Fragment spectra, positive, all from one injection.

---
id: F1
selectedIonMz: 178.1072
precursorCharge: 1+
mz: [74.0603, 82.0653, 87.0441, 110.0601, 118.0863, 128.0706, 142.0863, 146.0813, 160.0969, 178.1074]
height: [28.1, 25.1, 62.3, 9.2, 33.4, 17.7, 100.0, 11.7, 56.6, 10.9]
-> Ion C7H16NO4+, likely [M+H]+ of C7H15NO4; structure open. Confidence 0.94. Eluted at 1.1 min.
Peaks:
74.0603 C3H8NO+ (C4H8O3 lost)
82.0653 C5H8N+ (C2H8O4 lost)
87.0441 C4H7O2+ (C3H9NO2 lost)
110.0601 C6H8NO+ (CH8O3 lost)
118.0863 C5H12NO2+ (C2H4O2 lost)
128.0706 C6H10NO2+ (CH6O2 lost)
142.0863 C7H12NO2+ (2 H2O lost)
146.0813 C6H12NO3+ (CH4O lost)
160.0969 C7H14NO3+ (H2O lost)
178.1074 C7H16NO4+ precursor

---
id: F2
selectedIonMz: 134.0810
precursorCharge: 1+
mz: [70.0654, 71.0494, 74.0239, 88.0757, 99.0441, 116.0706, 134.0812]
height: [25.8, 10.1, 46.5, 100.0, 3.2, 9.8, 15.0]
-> Ion C5H12NO3+, likely [M+H]+ of C5H11NO3; structure open. Confidence 0.99. Eluted at 1.1 min.
Chance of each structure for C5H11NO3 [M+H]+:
2-amino-4-hydroxypentanoic acid, CC(O)CC(N)C(=O)O (0.14)
CCC(O)C(N)C(=O)O (0.04)
2-Amino-4-hydroxy-3-methylbutanoic acid, CC(CO)C(N)C(=O)O (0.04)
NC(CCCO)C(=O)O (0.04)
none of these (0.74)
Peaks:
70.0654 C4H8N+ (CH2O2 + H2O lost)
71.0494 C4H7O+ (CH5NO2 lost)
74.0239 C2H4NO2+ (C3H8O lost)
88.0757 C4H10NO+ (CH2O2 lost)
116.0706 C5H10NO2+ (H2O lost)
134.0812 C5H12NO3+ precursor

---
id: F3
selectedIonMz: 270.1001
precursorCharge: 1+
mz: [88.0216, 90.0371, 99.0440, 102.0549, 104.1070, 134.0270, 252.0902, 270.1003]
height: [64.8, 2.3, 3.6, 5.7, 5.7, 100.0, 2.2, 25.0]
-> Ion C9H20NO6S+, likely [M+H]+ of C9H19NO6S; structure open. Confidence 0.99. Eluted at 1.1 min.
Chance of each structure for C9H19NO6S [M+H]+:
NC(CCSCC(O)C(O)C(O)CO)C(=O)O (in silico) (0.18)
none of these (0.82)
Peaks:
88.0216 C3H6NS+ (C6H14O6 lost)
102.0549 C4H8NO2+ (C5H12O4S lost)
104.1070 C5H14NO+ (C4H6O5S lost)
134.0270 C4H8NO2S+ (C5H12O4 lost)
270.1003 C9H20NO6S+ precursor

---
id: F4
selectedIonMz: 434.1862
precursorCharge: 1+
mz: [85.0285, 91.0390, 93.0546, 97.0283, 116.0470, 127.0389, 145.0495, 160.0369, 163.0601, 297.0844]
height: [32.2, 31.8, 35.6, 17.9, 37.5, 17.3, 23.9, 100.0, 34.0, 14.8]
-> The ion is C15H32NO13+. This ion alone may not settle the call. Confidence 0.91. Eluted at 1.2 min.
Peaks:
85.0285 C4H5O2+
91.0390 C3H7O3+
93.0546 C3H9O3+
97.0283 C5H5O2+
127.0389 C6H7O3+
145.0495 C6H9O4+
163.0601 C6H11O5+

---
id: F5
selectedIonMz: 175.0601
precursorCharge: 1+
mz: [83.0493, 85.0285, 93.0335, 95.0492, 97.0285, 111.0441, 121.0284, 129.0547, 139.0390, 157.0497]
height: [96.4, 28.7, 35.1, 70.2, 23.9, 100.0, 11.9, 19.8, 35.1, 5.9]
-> Ion C7H11O5+, likely [M+H]+ of C7H10O5; structure open. Confidence 0.97. Eluted at 1.7 min.
Peaks:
83.0493 C5H7O+ (C2H4O4 lost)
85.0285 C4H5O2+ (C3H6O3 lost)
93.0335 C6H5O+ (CH6O4 lost)
95.0492 C6H7O+ (CH4O4 lost)
97.0285 C5H5O2+ (C2H6O3 lost)
111.0441 C6H7O2+ (CH2O2 + H2O lost)
121.0284 C7H5O2+ (3 H2O lost)
129.0547 C6H9O3+ (CH2O2 lost)
139.0390 C7H7O3+ (2 H2O lost)
157.0497 C7H9O4+ (H2O lost)

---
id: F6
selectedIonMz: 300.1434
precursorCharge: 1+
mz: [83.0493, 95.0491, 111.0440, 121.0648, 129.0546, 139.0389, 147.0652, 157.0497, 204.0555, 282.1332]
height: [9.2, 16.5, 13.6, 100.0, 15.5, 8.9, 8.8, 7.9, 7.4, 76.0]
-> Ion C14H22NO6+, likely [M+H]+ of C14H21NO6; structure open. Confidence 0.98. Eluted at 1.7 min.
Peaks:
83.0493 C5H7O+
95.0491 C6H7O+
111.0440 C6H7O2+ (C8H15NO4 lost)
121.0648 C8H9O+ (C6H13NO5 lost)
129.0546 C6H9O3+ (C8H13NO3 lost)
139.0389 C7H7O3+ (C7H15NO3 lost)
147.0652 C6H11O4+ (C8H11NO2 lost)
157.0497 C7H9O4+ (C7H13NO2 lost)
282.1332 C14H20NO5+ (H2O lost)

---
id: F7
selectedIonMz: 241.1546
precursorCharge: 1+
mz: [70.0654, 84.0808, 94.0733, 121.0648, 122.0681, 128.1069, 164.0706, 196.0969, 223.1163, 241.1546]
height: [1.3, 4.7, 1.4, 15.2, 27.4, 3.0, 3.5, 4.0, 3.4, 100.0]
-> The ion is C12H21N2O3+. Confidence 0.99. Eluted at 1.8 min.
Peaks:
70.0654 C4H8N+ (C8H13NO3 lost)
84.0808 C5H10N+ (C7H11NO3 lost)
121.0648 C8H9O+ (C4H12N2O2 lost)
128.1069 C7H14NO+ (C5H7NO2 lost)
164.0706 C9H10NO2+ (C3H11NO lost)
196.0969 C10H14NO3+ (C2H7N lost)
241.1546 C12H21N2O3+ precursor

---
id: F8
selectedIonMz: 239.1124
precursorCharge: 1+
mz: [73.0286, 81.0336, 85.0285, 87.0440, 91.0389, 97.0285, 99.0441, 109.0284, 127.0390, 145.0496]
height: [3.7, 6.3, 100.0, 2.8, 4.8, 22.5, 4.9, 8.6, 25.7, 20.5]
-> Ion C9H19O7+, likely [M+H]+ of C9H18O7; structure open. Confidence 0.99. Eluted at 1.9 min.
Peaks:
81.0336 C5H5O+ (C4H14O6 lost)
85.0285 C4H5O2+ (C5H14O5 lost)
91.0389 C3H7O3+ (C6H12O4 lost)
97.0285 C5H5O2+ (C4H14O5 lost)
99.0441 C5H7O2+ (C4H12O5 lost)
109.0284 C6H5O2+ (C3H14O5 lost)
127.0390 C6H7O3+ (C3H12O4 lost)
145.0496 C6H9O4+ (C3H10O3 lost)

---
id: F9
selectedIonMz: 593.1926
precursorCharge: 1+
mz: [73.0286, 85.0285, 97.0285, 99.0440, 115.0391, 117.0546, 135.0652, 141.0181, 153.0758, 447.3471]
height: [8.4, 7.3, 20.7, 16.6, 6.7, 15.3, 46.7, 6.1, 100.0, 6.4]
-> Ion C21H37O19+, likely [M+H]+ of C21H36O19; structure open. This ion alone may not settle the call. Confidence 0.84. Eluted at 2.0 min.
Peaks:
73.0286 C3H5O2+
85.0285 C4H5O2+
97.0285 C5H5O2+
99.0440 C5H7O2+
115.0391 C5H7O3+
117.0546 C5H9O3+
135.0652 C5H11O4+
141.0181 C6H5O4+
153.0758 C5H13O5+

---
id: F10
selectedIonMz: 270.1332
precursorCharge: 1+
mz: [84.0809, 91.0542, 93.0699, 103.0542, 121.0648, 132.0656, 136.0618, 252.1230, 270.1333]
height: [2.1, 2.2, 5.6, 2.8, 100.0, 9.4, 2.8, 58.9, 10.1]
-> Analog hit: 3-hydroxypentanoyl tyramine | CCC(O)CC(=O)NCCc1ccc(O)cc1 | [M+H]+ | delta +31.9898 | +O2. So [M+H]+ of C13H19NO5. Suggests two more oxygens. The formula is firmer than the structure. Eluted at 2.0 min.
Peaks:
91.0542 C7H7+ (C6H13NO5 lost)
93.0699 C7H9+ (C6H11NO5 lost)
103.0542 C8H7+ (C5H13NO5 lost)
121.0648 C8H9O+ (C5H11NO4 lost)
132.0656 C5H10NO3+ (C8H10O2 lost)
252.1230 C13H18NO4+ (H2O lost)
270.1333 C13H20NO5+ precursor

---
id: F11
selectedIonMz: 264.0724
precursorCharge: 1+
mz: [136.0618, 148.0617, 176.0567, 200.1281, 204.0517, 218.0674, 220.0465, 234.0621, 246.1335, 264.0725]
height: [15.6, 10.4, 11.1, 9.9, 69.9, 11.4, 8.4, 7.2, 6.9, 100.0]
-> Ion C10H10N5O4+, likely [M+H]+ of C10H9N5O4; structure open. Confidence 0.80. Eluted at 2.1 min.
Peaks:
136.0618 C5H6N5+ (C5H4O4 lost)
148.0617 C6H6N5+ (C4H4O4 lost)
176.0567 C7H6N5O+ (C3H4O3 lost)
204.0517 C8H6N5O2+ (C2H4O2 lost)
218.0674 C9H8N5O2+ (CH2O2 lost)
220.0465 C8H6N5O3+ (C2H4O lost)
234.0621 C9H8N5O3+ (CH2O lost)
264.0725 C10H10N5O4+ precursor

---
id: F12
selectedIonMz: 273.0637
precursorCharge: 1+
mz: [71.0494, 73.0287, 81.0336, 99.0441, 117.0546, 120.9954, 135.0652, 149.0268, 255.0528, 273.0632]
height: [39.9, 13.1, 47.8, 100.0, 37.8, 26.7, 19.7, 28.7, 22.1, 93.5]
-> Ion C8H17O8S+, likely [M+H]+ of C8H16O8S; structure open. Confidence 0.94. Eluted at 2.2 min.
Chance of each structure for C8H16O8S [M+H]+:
O=C(O)C(O)CS(=O)CC(O)C(O)C(O)CO (in silico) (0.17)
none of these (0.83)
Peaks:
71.0494 C4H7O+
73.0287 C3H5O2+
81.0336 C5H5O+ (C3H12O7S lost)
99.0441 C5H7O2+ (C3H10O6S lost)
117.0546 C5H9O3+ (C3H8O5S lost)
120.9954 C3H5O3S+ (C5H12O5 lost)
135.0652 C5H11O4+ (C3H6O4S lost)
149.0268 C5H9O3S+ (C3H8O5 lost)
255.0528 C8H15O7S+ (H2O lost)
273.0632 C8H17O8S+ precursor

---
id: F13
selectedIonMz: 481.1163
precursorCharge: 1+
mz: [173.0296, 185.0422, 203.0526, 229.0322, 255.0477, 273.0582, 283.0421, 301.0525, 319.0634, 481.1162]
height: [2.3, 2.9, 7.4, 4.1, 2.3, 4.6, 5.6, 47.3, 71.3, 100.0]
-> Ion C16H26NaO15+, likely [M+Na]+ of C16H26O15; structure open. Confidence 0.97. Eluted at 2.2 min.
Peaks:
185.0422 C6H10NaO5+
203.0526 C6H12NaO6+
229.0322 C7H10NaO7+
273.0582 C9H14NaO8+
283.0421 C10H12NaO8+ (C6H14O7 lost)
301.0525 C10H14NaO9+ (C6H12O6 lost)
319.0634 C10H16NaO10+ (C6H10O5 lost)
481.1162 C16H26NaO15+ precursor

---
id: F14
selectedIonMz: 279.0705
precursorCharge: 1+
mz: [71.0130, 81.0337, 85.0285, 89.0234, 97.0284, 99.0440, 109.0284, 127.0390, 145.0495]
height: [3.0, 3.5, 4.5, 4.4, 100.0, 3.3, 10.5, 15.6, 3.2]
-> The ion is C10H15O9+. Confidence 0.99. Eluted at 2.2 min.
Peaks:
85.0285 C4H5O2+ (C6H10O7 lost)
89.0234 C3H5O3+ (C7H10O6 lost)
97.0284 C5H5O2+ (C5H10O7 lost)
109.0284 C6H5O2+ (C4H10O7 lost)
127.0390 C6H7O3+ (C4H8O6 lost)

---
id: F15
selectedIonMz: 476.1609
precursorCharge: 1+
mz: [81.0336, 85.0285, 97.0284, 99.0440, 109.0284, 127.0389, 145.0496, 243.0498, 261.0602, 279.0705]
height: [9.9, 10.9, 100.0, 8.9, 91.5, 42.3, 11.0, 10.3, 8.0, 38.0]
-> Ion C16H30NO15+, likely [M+NH4]+ of C16H26O15; structure open. Confidence 0.93. Eluted at 2.2 min.
Chance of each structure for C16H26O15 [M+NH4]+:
O=C(O)CC(O)C(=O)OCC1OC(O)C(O)C(O)C1OC1OC(CO)C(O)C(O)C1O (0.11)
O=C(O)CC(O)C(=O)OCC1(OC2OC(CO)C(O)C(O)C2O)OC(CO)C(O)C1O (0.05)
O=C(O)CC(O)C(=O)OCC1OC(OC2(CO)OC(CO)C(O)C2O)C(O)C(O)C1O (in silico) (0.04)
none of these (0.80)
Peaks:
81.0336 C5H5O+
85.0285 C4H5O2+
97.0284 C5H5O2+
99.0440 C5H7O2+
109.0284 C6H5O2+
127.0389 C6H7O3+
145.0496 C6H9O4+
243.0498 C10H11O7+
261.0602 C10H13O8+
279.0705 C10H15O9+ (C6H15NO6 lost)

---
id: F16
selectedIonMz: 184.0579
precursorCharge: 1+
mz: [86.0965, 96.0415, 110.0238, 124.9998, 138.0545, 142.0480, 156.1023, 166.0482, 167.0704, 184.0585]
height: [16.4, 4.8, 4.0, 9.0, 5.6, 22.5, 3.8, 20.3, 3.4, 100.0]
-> Ion C6H11NNaO4+, likely [M+Na]+ of C6H11NO4; structure open. Confidence 0.98. Eluted at 2.3 min.
Peaks:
96.0415 C3H7NNaO+ (C3H4O3 lost)
110.0238 C5H4NO2+ (CH7NaO2 lost)
142.0480 C4H9NNaO3+ (C2H2O lost)
166.0482 C6H9NNaO3+ (H2O lost)
184.0585 C6H11NNaO4+ precursor

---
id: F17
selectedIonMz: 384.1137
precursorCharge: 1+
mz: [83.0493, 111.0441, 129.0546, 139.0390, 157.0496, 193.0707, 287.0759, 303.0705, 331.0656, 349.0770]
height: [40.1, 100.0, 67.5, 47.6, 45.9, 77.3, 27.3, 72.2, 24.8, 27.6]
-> The ion is C13H22NO12+. Confidence 0.97. Eluted at 2.5 min.
Peaks:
83.0493 C5H7O+
111.0441 C6H7O2+
129.0546 C6H9O3+
139.0390 C7H7O3+
157.0496 C7H9O4+
193.0707 C7H13O6+ (C6H9NO6 lost)
287.0759 C12H15O8+ (CH7NO4 lost)
303.0705 C12H15O9+ (CH7NO3 lost)
331.0656 C13H15O10+ (2 H2O + NH3 lost)
349.0770 C13H17O11+ (H2O + NH3 lost)

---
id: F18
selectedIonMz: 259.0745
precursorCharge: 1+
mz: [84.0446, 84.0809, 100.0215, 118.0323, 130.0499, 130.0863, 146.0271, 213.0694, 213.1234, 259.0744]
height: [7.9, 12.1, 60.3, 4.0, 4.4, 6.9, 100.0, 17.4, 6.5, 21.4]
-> The ion is C10H15N2O4S+. Class: Carboxylic acids and derivatives. Confidence 0.99. Eluted at 2.7 min.
Peaks:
84.0446 C4H6NO+ (C6H9NO3S lost)
84.0809 C5H10N+ (C5H5NO4S lost)
100.0215 C4H6NS+ (C6H9NO4 lost)
130.0499 C5H8NO3+ (C5H7NOS lost)
130.0863 C6H12NO2+ (C4H3NO2S lost)
146.0271 C5H8NO2S+ (C5H7NO2 lost)
213.0694 C9H13N2O2S+ (CH2O2 lost)
259.0744 C10H15N2O4S+ precursor

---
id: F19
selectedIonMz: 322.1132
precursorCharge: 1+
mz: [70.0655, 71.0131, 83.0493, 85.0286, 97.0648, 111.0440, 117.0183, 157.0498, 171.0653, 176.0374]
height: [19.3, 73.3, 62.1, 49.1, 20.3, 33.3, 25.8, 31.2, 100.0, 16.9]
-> The ion is C12H20NO9+. Confidence 0.97. Eluted at 2.9 min.
Peaks:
71.0131 C3H3O2+
83.0493 C5H7O+
85.0286 C4H5O2+
97.0648 C6H9O+
111.0440 C6H7O2+
117.0183 C4H5O4+
157.0498 C7H9O4+ (C5H11NO5 lost)
171.0653 C8H11O4+ (C4H9NO5 lost)

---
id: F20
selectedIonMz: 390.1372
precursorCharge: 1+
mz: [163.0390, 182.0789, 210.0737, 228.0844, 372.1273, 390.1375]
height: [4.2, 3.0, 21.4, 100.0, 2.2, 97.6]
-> Ion C14H25NNaO10+, likely [M+Na]+ of C14H25NO10; structure open. Confidence 0.97. Eluted at 2.9 min.
Peaks:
163.0390 C9H7O3+
210.0737 C8H13NNaO4+ (C6H12O6 lost)
228.0844 C8H15NNaO5+ (C6H10O5 lost)
390.1375 C14H25NNaO10+ precursor

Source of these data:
Organism: Solanum lycopersicum
Acquired on: Q Exactive
Method: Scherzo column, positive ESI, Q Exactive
Extract: methanol-water (1:1)
Material: Leaves
Data set: Tomato Endophyte Positive Mode
Tags: Tomato, Endophyte
Repository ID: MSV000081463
